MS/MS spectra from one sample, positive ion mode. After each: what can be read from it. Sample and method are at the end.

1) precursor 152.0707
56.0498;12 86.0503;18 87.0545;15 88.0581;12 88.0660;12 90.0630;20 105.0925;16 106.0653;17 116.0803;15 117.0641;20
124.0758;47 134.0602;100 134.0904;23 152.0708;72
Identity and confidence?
Likely formula C8H9NO2 ([M+H]+, ion C8H10NO2+). It comes off at 396 s.
Chance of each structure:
  pyridoxine, Cc1ncc(CO)c(CO)c1O as [M+H-H2O]+ (0.10)
  2-Amino-3-methylbenzoic acid, Cc1cccc(C(=O)O)c1N as [M+H]+ (0.06)
  4-methyl-3,4-dihydropyridine-3,5-dicarbaldehyde, CC1C(C=O)=CN=CC1C=O as [M+H]+ (0.04)
  other (0.80)

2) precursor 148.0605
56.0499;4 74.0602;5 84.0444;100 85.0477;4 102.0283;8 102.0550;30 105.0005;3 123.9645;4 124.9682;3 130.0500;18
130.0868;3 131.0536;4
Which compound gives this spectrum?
The precursor loses H2O (water) to 130.0500, CH2O2 (formic acid (or H2O + CO)) to 102.0550. C5H9NO4, seen as [M+H]+. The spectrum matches glutamic acid, NC(CCC(=O)O)C(=O)O (MSI level 2). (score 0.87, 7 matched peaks). It comes off at 402 s.

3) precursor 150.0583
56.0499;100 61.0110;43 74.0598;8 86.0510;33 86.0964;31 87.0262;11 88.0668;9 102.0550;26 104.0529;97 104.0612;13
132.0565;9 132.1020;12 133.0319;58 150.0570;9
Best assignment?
Assigned ions: 104.0529 C4H10NS+, 56.0499 C3H6N+. [M+H]+ of C5H11NO2S. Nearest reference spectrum Methionine, CSCCC(N)C(=O)O; the fit is partial, so an isomer is as likely. (Organic acids and derivatives / Carboxylic acids and derivatives). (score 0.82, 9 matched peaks). It comes off at 407 s.

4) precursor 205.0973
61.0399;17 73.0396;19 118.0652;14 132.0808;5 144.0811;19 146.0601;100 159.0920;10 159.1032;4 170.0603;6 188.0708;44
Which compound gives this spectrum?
Main product ions: 188.0708 C11H10NO2+, 170.0603 C11H8NO+, 159.0920 C10H11N2+, 146.0601 C9H8NO+, 144.0811 C10H10N+, 118.0652 C8H8N+. Tryptophan, C11H12N2O2, [M+H]+, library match (level 2). SMILES NC(Cc1c[nH]c2ccccc12)C(=O)O. Compound class: Organoheterocyclic compounds > Indoles and derivatives. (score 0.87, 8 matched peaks). It comes off at 413 s.

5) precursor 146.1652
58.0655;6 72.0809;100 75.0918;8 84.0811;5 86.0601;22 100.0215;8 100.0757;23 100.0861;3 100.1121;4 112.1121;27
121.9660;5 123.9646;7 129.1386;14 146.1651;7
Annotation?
[M+H]+ of C7H19N3: spermidine, NCCCCNCCCN, or an isomer much like it. Class: Organonitrogen compounds. It comes off at 417 s.
Chance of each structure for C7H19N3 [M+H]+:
  spermidine, NCCCCNCCCN (0.46)
  other (0.54)

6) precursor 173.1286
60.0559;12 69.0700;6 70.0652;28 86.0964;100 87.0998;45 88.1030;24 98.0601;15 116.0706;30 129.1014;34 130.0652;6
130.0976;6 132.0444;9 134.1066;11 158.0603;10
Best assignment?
Ion formula C8H17N2O2+; adduct and structure open. It comes off at 417 s.

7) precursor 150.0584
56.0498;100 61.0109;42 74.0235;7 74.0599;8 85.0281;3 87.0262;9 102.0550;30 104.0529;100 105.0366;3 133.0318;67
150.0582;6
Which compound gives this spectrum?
Putatively Methionine (C5H11NO2S, [M+H]+): CSCCC(N)C(=O)O. Compound class: Carboxylic acids and derivatives. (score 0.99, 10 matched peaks). It comes off at 421 s.

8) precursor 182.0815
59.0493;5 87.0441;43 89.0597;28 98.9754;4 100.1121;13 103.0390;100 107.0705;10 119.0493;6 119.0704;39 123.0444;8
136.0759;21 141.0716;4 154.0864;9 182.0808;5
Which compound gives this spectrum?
Likely formula C9H11NO3 ([M+H]+, ion C9H12NO3+). It comes off at 423 s.
Chance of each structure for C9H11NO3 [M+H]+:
  Tyrosine, NC(Cc1ccc(O)cc1)C(=O)O (0.20)
  other (0.80)

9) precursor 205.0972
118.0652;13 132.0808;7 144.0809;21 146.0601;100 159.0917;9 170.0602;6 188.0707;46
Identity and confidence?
Assigned ions: 188.0707 C11H10NO2+, 146.0601 C9H8NO+. [M+H]+, C11H12N2O2, c1[nH]c2ccccc2c1CC(N)C(=O)O, Tryptophan [level 2] No standard was run, so an isomer is possible. It comes off at 425 s.

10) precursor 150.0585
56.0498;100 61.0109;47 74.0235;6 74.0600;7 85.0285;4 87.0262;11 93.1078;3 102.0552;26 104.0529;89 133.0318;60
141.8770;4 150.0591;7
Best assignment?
Level 2: Methionine | C5H11NO2S | [M+H]+ | CSCCC(N)C(=O)O No standard was run, so an isomer is possible. Class: Carboxylic acids and derivatives. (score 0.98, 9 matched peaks). It comes off at 433 s.

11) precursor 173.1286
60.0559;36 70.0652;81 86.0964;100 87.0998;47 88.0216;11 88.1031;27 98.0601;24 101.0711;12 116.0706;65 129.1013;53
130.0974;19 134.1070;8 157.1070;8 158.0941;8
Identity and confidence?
Ion formula C8H17N2O2+; adduct and structure open. It comes off at 435 s.

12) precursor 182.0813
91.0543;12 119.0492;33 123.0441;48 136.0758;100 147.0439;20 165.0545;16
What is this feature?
Fragment formulas: 136.0758 C8H10NO+, 123.0441 C7H7O2+. Neutral formula C9H11NO3 ([M+H]+); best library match Tyrosine, SMILES NC(Cc1ccc(O)cc1)C(=O)O. It comes off at 436 s.

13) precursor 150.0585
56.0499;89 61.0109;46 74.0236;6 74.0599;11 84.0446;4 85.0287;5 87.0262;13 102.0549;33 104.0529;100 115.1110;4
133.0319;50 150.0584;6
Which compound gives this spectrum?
[M+H]+, C5H11NO2S, CSCCC(N)C(=O)O, Methionine [level 2] A positional isomer or stereoisomer could give the same spectrum. (Carboxylic acids and derivatives). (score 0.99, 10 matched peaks). It comes off at 444 s.

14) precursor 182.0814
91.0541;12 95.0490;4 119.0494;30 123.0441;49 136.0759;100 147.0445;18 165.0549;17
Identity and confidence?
Assigned ions: 136.0759 C8H10NO+, 123.0441 C7H7O2+, 119.0494 C8H7O+. [M+H]+ of Tyrosine (C9H11NO3); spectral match. NC(Cc1ccc(O)cc1)C(=O)O. Compound class: Carboxylic acids and derivatives. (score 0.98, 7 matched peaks). It comes off at 448 s.

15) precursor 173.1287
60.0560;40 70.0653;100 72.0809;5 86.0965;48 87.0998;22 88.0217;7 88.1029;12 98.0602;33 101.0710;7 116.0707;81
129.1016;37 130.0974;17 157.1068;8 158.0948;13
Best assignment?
Ion formula C8H17N2O2+; adduct and structure open. It comes off at 448 s.

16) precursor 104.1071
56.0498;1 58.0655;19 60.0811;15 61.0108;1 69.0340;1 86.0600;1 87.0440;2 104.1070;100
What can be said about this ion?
Fragments: 60.0811 C3H10N+, 58.0655 C3H8N+, 56.0498 C3H6N+. Ion formula C5H14NO+; adduct and structure open. Class: Organonitrogen compounds. It comes off at 450 s.

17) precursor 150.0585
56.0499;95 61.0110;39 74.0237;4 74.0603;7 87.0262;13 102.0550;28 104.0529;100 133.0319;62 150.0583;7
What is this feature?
Neutral losses: H3N (ammonia) to 133.0319, CH2O2 (formic acid (or H2O + CO)) to 104.0529, CH4S (methanethiol) to 102.0550. C5H11NO2S, seen as [M+H]+. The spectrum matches Methionine, S(C)CCC(N)C(=O)O (MSI level 2). Stereochemistry is not determined. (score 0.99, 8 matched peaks). It comes off at 456 s.

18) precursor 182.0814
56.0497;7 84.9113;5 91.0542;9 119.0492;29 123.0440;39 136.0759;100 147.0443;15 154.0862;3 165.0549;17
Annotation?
[M+H]+ of Tyrosine (C9H11NO3); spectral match. NC(Cc1ccc(O)cc1)C(=O)O. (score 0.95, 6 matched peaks). It comes off at 460 s.

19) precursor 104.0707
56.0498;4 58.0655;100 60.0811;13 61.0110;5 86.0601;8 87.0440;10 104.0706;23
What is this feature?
Assigned ions: 87.0440 C4H7O2+, 86.0601 C4H8NO+, 60.0811 C3H10N+, 58.0655 C3H8N+. Likely formula C4H9NO2 ([M+H]+, ion C4H10NO2+). It comes off at 460 s.

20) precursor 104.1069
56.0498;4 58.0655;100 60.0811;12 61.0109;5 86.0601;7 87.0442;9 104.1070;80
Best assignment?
Main product ions: 60.0811 C3H10N+, 58.0655 C3H8N+. Ion formula C5H14NO+; adduct and structure open. Class: Organonitrogen compounds. It comes off at 462 s.

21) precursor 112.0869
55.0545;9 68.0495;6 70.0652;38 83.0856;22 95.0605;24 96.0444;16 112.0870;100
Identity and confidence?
Main product ions: 95.0605 C5H7N2+, 70.0652 C4H8N+. Likely formula C5H9N3 ([M+H]+, ion C5H10N3+). It comes off at 466 s.
Chance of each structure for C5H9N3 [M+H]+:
  2,5-dihydropyrrole-1-carboximidamide, N=C(N)N1CC=CC1 (0.23)
  5-imino-3,4-dihydro-2H-pyridin-6-amine, N=C1CCCN=C1N (0.13)
  6-methyl-4,5-dihydropyrimidin-2-amine, CC1=NC(N)=NCC1 (0.07)
  other (0.57)

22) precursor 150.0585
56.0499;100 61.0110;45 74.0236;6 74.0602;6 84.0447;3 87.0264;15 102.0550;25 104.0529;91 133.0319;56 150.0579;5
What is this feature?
The precursor loses H3N (ammonia) to 133.0319, CH2O2 (formic acid (or H2O + CO)) to 104.0529, CH4S (methanethiol) to 102.0550. [M+H]+, C5H11NO2S, CSCCC(N)C(=O)O, Methionine [level 2]. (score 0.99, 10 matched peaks). It comes off at 467 s.

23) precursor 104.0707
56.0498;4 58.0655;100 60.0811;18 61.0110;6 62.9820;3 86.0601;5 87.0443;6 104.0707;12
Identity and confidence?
Assigned ions: 87.0443 C4H7O2+, 86.0601 C4H8NO+, 60.0811 C3H10N+, 58.0655 C3H8N+. Likely formula C4H9NO2 ([M+H]+, ion C4H10NO2+). It comes off at 473 s.

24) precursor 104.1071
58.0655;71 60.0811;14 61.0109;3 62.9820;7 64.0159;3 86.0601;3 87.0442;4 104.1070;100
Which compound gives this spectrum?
Fragment formulas: 60.0811 C3H10N+, 58.0655 C3H8N+. Ion formula C5H14NO+; adduct and structure open. Class: Organonitrogen compounds. It comes off at 475 s.

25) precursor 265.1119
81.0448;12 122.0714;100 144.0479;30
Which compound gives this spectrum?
Ion formula C12H17N4OS+; adduct and structure open. Class: Diazines. It comes off at 483 s.

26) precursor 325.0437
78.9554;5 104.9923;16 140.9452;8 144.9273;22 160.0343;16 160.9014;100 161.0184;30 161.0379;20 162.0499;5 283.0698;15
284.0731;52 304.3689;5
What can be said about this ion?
No confident match or formula. It comes off at 483 s.

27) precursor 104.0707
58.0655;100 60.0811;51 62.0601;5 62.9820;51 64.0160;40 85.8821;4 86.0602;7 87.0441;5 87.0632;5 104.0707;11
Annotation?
Likely formula C4H9NO2 ([M+H]+, ion C4H10NO2+). It comes off at 487 s.
Chance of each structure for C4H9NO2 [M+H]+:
  gamma-Aminobutyric acid, NCCCC(=O)O (0.19)
  2-aminobutyric acid, CCC(N)C(=O)O (0.03)
  other (0.78)

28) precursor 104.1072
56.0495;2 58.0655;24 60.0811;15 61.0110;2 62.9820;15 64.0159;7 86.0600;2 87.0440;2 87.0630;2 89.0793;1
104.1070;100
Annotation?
Main product ions: 60.0811 C3H10N+, 58.0655 C3H8N+, 56.0495 C3H6N+. [M]+ of C5H14NO: Choline, C[N+](C)(C)CCO. Class: Organonitrogen compounds. It comes off at 489 s.
Chance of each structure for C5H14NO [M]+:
  Choline, C[N+](C)(C)CCO (0.92)
  other (0.08)

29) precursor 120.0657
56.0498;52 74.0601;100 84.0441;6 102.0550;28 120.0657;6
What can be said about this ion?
Likely formula C4H9NO3 ([M+H]+, ion C4H10NO3+). Class: Carboxylic acids and derivatives. It comes off at 508 s.

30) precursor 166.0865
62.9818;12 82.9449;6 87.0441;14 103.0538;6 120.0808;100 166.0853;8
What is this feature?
Likely formula C9H11NO2 ([M+H]+, ion C9H12NO2+). It comes off at 510 s.
Chance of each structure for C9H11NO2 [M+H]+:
  Phenylalanine, NC(Cc1ccccc1)C(=O)O (0.21)
  other (0.79)

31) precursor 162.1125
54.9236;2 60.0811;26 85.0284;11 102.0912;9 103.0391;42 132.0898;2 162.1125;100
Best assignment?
Fragments: 103.0391 C4H7O3+, 85.0284 C4H5O2+, 60.0811 C3H10N+. Ion formula C7H16NO3+; adduct and structure open. It comes off at 520 s.

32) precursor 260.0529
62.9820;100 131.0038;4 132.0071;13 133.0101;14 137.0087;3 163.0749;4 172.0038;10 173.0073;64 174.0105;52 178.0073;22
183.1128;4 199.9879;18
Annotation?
Unassigned. It comes off at 522 s.

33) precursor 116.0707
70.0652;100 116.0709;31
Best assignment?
Likely formula C5H9NO2 ([M+H]+, ion C5H10NO2+). Class: Carboxylic acids and derivatives. It comes off at 539 s.
Chance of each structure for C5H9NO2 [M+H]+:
  Proline, O=C(O)C1CCCN1 (0.41)
  Allylglycine, C=CCC(N)C(=O)O (0.03)
  other (0.56)

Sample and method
Organism or sample type: Mus musculus
Mass spectrometer: Q Exactive
Material: bone marrow-derived macrophages
Method: Q Exactive; 13C6-glucose labelling
Dataset: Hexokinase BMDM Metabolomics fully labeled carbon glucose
